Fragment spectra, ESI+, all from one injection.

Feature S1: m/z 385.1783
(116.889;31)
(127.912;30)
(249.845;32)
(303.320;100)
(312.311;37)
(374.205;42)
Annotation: Not annotated. RT 12.3 min.

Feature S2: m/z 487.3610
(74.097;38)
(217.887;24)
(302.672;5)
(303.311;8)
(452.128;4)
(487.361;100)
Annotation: No annotation. RT 12.3 min.

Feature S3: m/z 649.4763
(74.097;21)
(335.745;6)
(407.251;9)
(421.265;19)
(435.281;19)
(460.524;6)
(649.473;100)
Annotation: No annotation. RT 12.3 min.

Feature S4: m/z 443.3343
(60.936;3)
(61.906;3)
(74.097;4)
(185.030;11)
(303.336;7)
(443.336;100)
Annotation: No annotation. RT 12.3 min.

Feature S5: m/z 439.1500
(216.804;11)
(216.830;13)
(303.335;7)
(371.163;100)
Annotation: Not annotated. RT 12.4 min.

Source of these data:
Source given for the study: environmental samples
Mass spectrometer: Q Exactive HF
Preparation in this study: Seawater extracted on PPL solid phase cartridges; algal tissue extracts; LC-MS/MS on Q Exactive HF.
Material: seawater dissolved organic matter
Extract: PPL solid phase extraction
Water position: Mid_water
Setting: kelp forest site 1
Study: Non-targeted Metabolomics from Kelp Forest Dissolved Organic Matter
